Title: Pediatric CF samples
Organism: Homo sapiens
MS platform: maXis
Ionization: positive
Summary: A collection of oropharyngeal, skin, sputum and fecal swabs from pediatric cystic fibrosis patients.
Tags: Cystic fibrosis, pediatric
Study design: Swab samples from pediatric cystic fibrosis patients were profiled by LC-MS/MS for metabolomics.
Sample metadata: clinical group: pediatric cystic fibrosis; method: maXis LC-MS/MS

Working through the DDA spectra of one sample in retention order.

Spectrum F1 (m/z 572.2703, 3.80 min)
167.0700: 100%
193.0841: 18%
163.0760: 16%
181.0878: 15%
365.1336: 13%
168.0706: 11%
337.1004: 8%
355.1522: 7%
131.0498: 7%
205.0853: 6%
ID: C27H42NO12+; most likely C27H38O12 as [M+NH4]+. No structure assigned. (p = 0.92).
Possible structures for C27H38O12 [M+NH4]+ (probability): Ssioriside, COc1cc(CC(CO)C(COC2OCC(O)C(O)C2O)Cc2cc(OC)c(O)c(OC)c2)cc(OC)c1O: 0.44 | other: 0.56
Peak formulas, by exact mass: 205.0853 = C12H13O3+ | 181.0878 = C13H11N+• | 167.0700 = C9H11O3+

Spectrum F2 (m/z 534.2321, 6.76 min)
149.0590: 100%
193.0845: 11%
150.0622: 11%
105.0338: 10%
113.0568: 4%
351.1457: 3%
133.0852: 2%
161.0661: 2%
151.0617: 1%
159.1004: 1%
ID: C27H36NO10+; most likely C27H32O10 as [M+NH4]+. No structure assigned. (p = 0.95).
Possible structures for C27H32O10 [M+NH4]+ (probability): O=C(CCCC(=O)OCCOCCOC(=O)c1ccccc1)OCCOCCOC(=O)c1ccccc1 (in silico): 0.20 | other: 0.80
Peak formulas, by exact mass: 193.0845 = C11H13O3+ | 149.0590 = C9H9O2+ | 105.0338 = C7H5O+

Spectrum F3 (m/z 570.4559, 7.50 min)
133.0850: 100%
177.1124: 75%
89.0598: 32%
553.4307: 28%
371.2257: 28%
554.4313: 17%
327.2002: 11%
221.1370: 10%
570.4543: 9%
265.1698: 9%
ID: C29H64NO9+; most likely C29H60O9 as [M+NH4]+. No structure assigned. (p = 0.92).
Possible structures for C29H60O9 [M+NH4]+ (probability): CCCCCCCCCCCCCOCCOCCOCCOCCOCCOCCOCCOCCO: 0.33 | CC(C)CCCCCCCCCCOCCOCCOCCOCCOCCOCCOCCOCCO: 0.07 | other: 0.60
Peak formulas, by exact mass: 570.4543 = precursor | 553.4307 = C29H61O9+ (loss of NH3) | 371.2257 = C16H35O9+ | 327.2002 = C14H31O8+ | 221.1370 = C10H21O5+ | 177.1124 = C8H17O4+ | 133.0850 = C6H13O3+ | 89.0598 = C4H9O2+

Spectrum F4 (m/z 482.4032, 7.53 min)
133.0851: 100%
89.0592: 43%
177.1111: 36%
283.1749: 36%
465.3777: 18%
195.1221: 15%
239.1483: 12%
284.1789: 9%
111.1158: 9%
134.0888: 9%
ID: C25H56NO7+; most likely C25H52O7 as [M+NH4]+. No structure assigned. (p = 0.95).
Possible structures for C25H52O7 [M+NH4]+ (probability): CCCCCCCCCCCCCOCCOCCOCCOCCOCCOCCO: 0.30 | CC(C)CCCCCCCCCCOCCOCCOCCOCCOCCOCCO: 0.12 | other: 0.58
Peak formulas, by exact mass: 465.3777 = C25H53O7+ (loss of NH3) | 283.1749 = C12H27O7+ | 239.1483 = C10H23O6+ | 195.1221 = C8H19O5+ | 111.1158 = C8H15+

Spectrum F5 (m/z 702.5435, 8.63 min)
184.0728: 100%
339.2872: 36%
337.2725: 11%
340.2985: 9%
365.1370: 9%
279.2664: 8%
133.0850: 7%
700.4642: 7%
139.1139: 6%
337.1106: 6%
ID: Ion formula C39H77NO7P+; adduct and structure open. (p = 0.96).
Peak formulas, by exact mass: 340.2985 = C24H38N+ | 339.2872 = C21H39O3+ | 337.2725 = C21H37O3+ | 279.2664 = C19H35O+ | 184.0728 = C5H15NO4P+

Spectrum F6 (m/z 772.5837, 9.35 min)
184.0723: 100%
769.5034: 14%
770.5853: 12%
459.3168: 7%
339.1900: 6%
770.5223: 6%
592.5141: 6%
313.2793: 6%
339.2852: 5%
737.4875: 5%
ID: Ion formula C43H83NO8P+; adduct and structure open. Class: Glycerophospholipids. (p = 0.91).
Peak formulas, by exact mass: 184.0723 = C5H15NO4P+

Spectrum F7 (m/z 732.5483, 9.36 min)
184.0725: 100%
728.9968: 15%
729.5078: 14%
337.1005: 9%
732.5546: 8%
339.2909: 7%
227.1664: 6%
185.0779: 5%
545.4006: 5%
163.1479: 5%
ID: PC 32:1, C40H78NO8P, [M+H]+; phosphatidylcholine by its class-specific fragments. Only the total of carbons and double bonds is known.
Peak formulas, by exact mass: 732.5546 = precursor | 184.0725 = C5H15NO4P+ | 163.1479 = C12H19+

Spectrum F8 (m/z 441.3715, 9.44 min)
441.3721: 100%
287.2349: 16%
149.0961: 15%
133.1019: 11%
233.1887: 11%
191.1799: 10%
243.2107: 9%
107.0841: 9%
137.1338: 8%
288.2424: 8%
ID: C30H49O2+; most likely C30H48O2 as [M+H]+. No structure assigned. (p = 0.95).
Possible structures for C30H48O2 [M+H]+ (probability): 11-oxo-alpha-amyrin, CC1CCC2(C)CCC3(C)C(=CC(=O)C4C5(C)CCC(O)C(C)(C)C5CCC43C)C2C1C: 0.20 | 11-oxo-beta-amyrin, CC1(C)CCC2(C)CCC3(C)C(=CC(=O)C4C5(C)CCC(O)C(C)(C)C5CCC43C)C2C1: 0.11 | 22-Hydoxy-2-hopen-1-one, CC(C)(O)C1CCC2(C)C1CCC1(C)C2CCC2C3(C)C(=O)C=CC(C)(C)C3CCC21C: 0.03 | other: 0.66
Peak formulas, by exact mass: 441.3721 = precursor | 288.2424 = C20H32O+• | 287.2349 = C20H31O+ | 243.2107 = C18H27+ | 233.1887 = C16H25O+ | 191.1799 = C14H23+ | 149.0961 = C10H13O+

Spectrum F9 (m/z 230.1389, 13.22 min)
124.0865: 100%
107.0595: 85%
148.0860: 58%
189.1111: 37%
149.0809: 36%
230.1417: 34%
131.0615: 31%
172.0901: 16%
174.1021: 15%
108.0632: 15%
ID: Ion formula C12H16N5+; adduct and structure open. (p = 1.00).
Peak formulas, by exact mass: 230.1417 = precursor | 174.1021 = C10H12N3+ (loss of C2H4N2) | 149.0809 = C7H9N4+ (loss of C5H7N) | 148.0860 = C8H10N3+ (loss of C4H6N2) | 124.0865 = C6H10N3+ | 107.0595 = C6H7N2+
